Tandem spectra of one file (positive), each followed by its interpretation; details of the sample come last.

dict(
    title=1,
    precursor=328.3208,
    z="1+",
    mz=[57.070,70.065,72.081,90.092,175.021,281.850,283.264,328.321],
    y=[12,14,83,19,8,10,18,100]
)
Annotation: Fragments: 283.264 C18H35O2+, 90.092 C4H12NO+, 72.081 C4H10N+, 70.065 C4H8N+. Ion C20H42NO2+, likely [M+H]+ of C20H41NO2; structure open. Likely class: Fatty Acyls. Estimated probability 0.97. tR 5.0 min. Energy setting: 53.
Ranked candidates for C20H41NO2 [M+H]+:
2-(dimethylamino)ethyl hexadecanoate, CCCCCCCCCCCCCCCC(=O)OCCN(C)C (0.16)
1-(dimethylamino)ethyl hexadecanoate, CCCCCCCCCCCCCCCC(=O)OC(C)N(C)C (0.09)
other (0.75)

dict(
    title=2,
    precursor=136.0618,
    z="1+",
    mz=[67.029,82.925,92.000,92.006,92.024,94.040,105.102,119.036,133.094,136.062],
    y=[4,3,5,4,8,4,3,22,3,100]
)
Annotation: Composition C5H6N5+; not identified further. Likely class: Imidazopyrimidines. Estimated probability 1.00. tR 4.5 min. Energy setting: 53.

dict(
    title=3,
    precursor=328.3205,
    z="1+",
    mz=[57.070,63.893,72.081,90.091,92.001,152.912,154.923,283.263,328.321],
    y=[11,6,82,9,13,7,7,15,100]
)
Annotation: Ion C20H42NO2+, likely [M+H]+ of C20H41NO2; structure open. Likely class: Fatty Acyls. Estimated probability 0.96. tR 4.5 min. Energy setting: 53.
Ranked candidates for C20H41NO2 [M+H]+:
2-(dimethylamino)ethyl hexadecanoate, CCCCCCCCCCCCCCCC(=O)OCCN(C)C (0.16)
1-(dimethylamino)ethyl hexadecanoate, CCCCCCCCCCCCCCCC(=O)OC(C)N(C)C (0.09)
other (0.75)

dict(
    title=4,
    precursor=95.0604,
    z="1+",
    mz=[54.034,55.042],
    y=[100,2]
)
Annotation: Composition C5H7N2+; not identified further. Estimated probability 1.00. tR 4.2 min. Energy setting: 53.

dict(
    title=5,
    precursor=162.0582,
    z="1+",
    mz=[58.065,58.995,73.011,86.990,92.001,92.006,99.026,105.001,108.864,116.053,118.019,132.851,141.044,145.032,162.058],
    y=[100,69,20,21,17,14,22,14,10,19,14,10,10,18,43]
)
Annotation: Fragment formulas: 58.995 C2H3S+, 58.065 C3H8N+. Composition C6H12NO2S+; not identified further. Likely class: Carboxylic acids and derivatives. Estimated probability 1.00. tR 4.9 min. Energy setting: 53.

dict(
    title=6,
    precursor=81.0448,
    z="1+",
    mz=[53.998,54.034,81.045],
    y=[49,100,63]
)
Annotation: Ion C4H5N2+, likely [M+H]+ of C4H4N2; structure open. Estimated probability 0.90. tR 4.6 min. Energy setting: 53.
Ranked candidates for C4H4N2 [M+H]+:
Pyrimidine, c1cncnc1 (0.30)
Pyrazine, c1cnccn1 (0.17)
Succinonitrile, N#CCCC#N (0.09)
Pyridazine, c1ccnnc1 (0.08)
cyclobut-3-ene-1,2-diimine, N=c1ccc1=N (0.06)
other (0.30)

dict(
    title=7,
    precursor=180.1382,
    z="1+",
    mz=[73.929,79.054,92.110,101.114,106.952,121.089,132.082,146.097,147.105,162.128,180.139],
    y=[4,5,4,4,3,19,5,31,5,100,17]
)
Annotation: Composition C11H18NO+; not identified further. Estimated probability 1.00. tR 4.2 min. Energy setting: 53.

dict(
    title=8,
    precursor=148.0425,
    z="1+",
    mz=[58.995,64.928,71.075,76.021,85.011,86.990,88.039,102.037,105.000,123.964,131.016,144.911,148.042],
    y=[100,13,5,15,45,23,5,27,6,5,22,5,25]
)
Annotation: Composition C5H10NO2S+; not identified further. Likely class: Carboxylic acids and derivatives. Estimated probability 1.00. tR 4.7 min. Energy setting: 53.

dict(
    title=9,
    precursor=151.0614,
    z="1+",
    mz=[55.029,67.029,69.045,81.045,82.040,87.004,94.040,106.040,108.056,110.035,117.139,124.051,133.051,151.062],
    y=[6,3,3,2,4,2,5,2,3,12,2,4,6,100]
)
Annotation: Level 3: related to the [M+H]+ ion of Hypoxanthine, O=c1[nH]cnc2[nH]cnc12, with +CH2 (+14.0157 Da). Ion C6H7N4O+, neutral C6H6N4O. The link is tentative. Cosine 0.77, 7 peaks. tR 4.4 min. Energy setting: 53.

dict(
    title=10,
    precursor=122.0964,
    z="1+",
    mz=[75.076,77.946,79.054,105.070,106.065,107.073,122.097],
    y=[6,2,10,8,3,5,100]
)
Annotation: Ion C8H12N+, likely [M+H]+ of C8H11N; structure open. Estimated probability 0.98. tR 4.5 min. Energy setting: 53.
Ranked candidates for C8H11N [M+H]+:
2,4,6-Trimethylpyridine, Cc1cc(C)nc(C)c1 (0.35)
3,5-Xylidine, Cc1cc(C)cc(N)c1 (0.04)
2,3,6-trimethylpyridine, Cc1ccc(C)c(C)n1 (0.03)
other (0.58)

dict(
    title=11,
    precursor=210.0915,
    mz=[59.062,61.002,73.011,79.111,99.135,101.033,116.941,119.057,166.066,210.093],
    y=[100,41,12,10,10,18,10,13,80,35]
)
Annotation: Not annotated. tR 4.9 min. Energy setting: 53.

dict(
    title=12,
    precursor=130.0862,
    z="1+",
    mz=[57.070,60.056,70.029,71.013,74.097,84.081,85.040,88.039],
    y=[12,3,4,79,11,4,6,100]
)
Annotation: Ion C6H12NO2+, likely [M+H]+ of C6H11NO2; structure open. Estimated probability 0.95. tR 4.6 min. Energy setting: 53.
Ranked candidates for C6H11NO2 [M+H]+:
CC(C)NC(=O)C=CO (in silico) (0.09)
3-propoxyprop-2-enamide, CCCOC=CC(N)=O (0.03)
3-hydroxy-N-propylprop-2-enamide, CCCNC(=O)C=CO (0.03)
other (0.85)

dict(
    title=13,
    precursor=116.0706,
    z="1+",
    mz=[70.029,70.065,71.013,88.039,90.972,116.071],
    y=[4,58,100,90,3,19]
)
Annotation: Main product ions: 88.039 C3H6NO2+, 71.013 C3H3O2+, 70.065 C4H8N+. Ion C5H10NO2+, likely [M+H]+ of C5H9NO2; structure open. Estimated probability 0.97. tR 4.3 min. Energy setting: 53.

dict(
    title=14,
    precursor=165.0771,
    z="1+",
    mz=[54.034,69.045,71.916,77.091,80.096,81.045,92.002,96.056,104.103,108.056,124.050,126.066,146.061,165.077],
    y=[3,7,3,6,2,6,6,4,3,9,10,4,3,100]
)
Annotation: Composition C7H9N4O+; not identified further. Likely class: Imidazopyrimidines. Estimated probability 1.00. tR 4.4 min. Energy setting: 53.

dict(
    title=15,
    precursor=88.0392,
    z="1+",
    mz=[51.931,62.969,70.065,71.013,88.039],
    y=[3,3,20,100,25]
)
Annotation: Composition C3H6NO2+; not identified further. Estimated probability 1.00. tR 4.8 min. Energy setting: 53.

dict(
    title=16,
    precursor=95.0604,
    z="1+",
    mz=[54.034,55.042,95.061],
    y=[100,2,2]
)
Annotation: Composition C5H7N2+; not identified further. Estimated probability 1.00. tR 5.0 min. Energy setting: 53.

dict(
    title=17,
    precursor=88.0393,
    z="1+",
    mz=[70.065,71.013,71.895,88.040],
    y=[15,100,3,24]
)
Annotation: Composition C3H6NO2+; not identified further. Estimated probability 1.00. tR 4.4 min. Energy setting: 53.

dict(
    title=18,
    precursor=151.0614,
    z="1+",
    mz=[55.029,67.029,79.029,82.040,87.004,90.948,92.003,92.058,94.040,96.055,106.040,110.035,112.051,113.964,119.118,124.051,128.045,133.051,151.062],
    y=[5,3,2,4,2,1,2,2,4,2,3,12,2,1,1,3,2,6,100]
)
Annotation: Peaks explained: 133.051 C6H5N4+, 110.035 C4H4N3O+, 55.029 C2H3N2+. Composition C6H7N4O+; not identified further. Likely class: Imidazopyrimidines. Estimated probability 1.00. tR 4.8 min. Energy setting: 53.

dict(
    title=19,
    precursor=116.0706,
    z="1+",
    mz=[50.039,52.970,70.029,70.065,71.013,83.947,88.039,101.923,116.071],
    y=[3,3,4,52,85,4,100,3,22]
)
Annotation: Ion C5H10NO2+, likely [M+H]+ of C5H9NO2; structure open. Estimated probability 0.97. tR 4.7 min. Energy setting: 53.

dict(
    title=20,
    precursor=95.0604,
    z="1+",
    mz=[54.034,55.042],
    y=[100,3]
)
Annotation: Composition C5H7N2+; not identified further. Estimated probability 1.00. tR 4.6 min. Energy setting: 53.

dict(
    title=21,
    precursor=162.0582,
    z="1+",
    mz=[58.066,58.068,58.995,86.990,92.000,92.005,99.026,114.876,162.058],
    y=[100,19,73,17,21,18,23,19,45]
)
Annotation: Composition C6H12NO2S+; not identified further. Likely class: Carboxylic acids and derivatives. Estimated probability 1.00. tR 4.2 min. Energy setting: 53.

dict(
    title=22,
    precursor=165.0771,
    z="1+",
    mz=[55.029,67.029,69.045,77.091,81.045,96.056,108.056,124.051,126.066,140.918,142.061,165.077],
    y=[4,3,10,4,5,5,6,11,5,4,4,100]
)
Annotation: Assigned ions: 124.051 C5H6N3O+, 108.056 C5H6N3+, 69.045 C3H5N2+. Composition C7H9N4O+; not identified further. Likely class: Imidazopyrimidines. Estimated probability 1.00. tR 4.8 min. Energy setting: 53.

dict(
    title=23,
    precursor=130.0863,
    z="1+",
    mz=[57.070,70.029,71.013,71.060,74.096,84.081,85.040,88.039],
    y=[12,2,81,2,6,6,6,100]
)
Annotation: Ion C6H12NO2+, likely [M+H]+ of C6H11NO2; structure open. Estimated probability 0.95. tR 4.3 min. Energy setting: 53.
Ranked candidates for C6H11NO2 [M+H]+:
CC(C)NC(=O)C=CO (in silico) (0.09)
3-propoxyprop-2-enamide, CCCOC=CC(N)=O (0.03)
3-hydroxy-N-propylprop-2-enamide, CCCNC(=O)C=CO (0.03)
other (0.85)

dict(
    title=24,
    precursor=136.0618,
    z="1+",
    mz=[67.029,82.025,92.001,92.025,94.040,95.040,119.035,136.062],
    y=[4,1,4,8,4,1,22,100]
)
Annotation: Peaks explained: 119.035 C5H3N4+, 94.040 C4H4N3+, 92.025 C4H2N3+, 67.029 C3H3N2+. Composition C5H6N5+; not identified further. Likely class: Imidazopyrimidines. Estimated probability 1.00. tR 4.9 min. Energy setting: 53.

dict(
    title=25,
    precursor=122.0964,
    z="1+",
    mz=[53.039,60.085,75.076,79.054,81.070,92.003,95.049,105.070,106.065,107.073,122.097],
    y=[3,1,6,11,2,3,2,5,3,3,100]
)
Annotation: Assigned ions: 105.070 C8H9+, 79.054 C6H7+, 53.039 C4H5+. Ion C8H12N+, likely [M+H]+ of C8H11N; structure open. Estimated probability 1.00. tR 4.9 min. Energy setting: 53.
Ranked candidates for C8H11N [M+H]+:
2,4,6-Trimethylpyridine, Cc1cc(C)nc(C)c1 (0.35)
3,5-Xylidine, Cc1cc(C)cc(N)c1 (0.04)
2,3,6-trimethylpyridine, Cc1ccc(C)c(C)n1 (0.03)
other (0.58)

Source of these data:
Acquired on: Thermo Q Exactive Orbitrap
Run type: pooled QC
Sample: treatment group: Quality Control; material: Duodenum; chromatography: HILIC; Merck SeQuant ZIC-HILIC (150 x 2.1 mm, 5 µm); sample source: Quality Control
Project: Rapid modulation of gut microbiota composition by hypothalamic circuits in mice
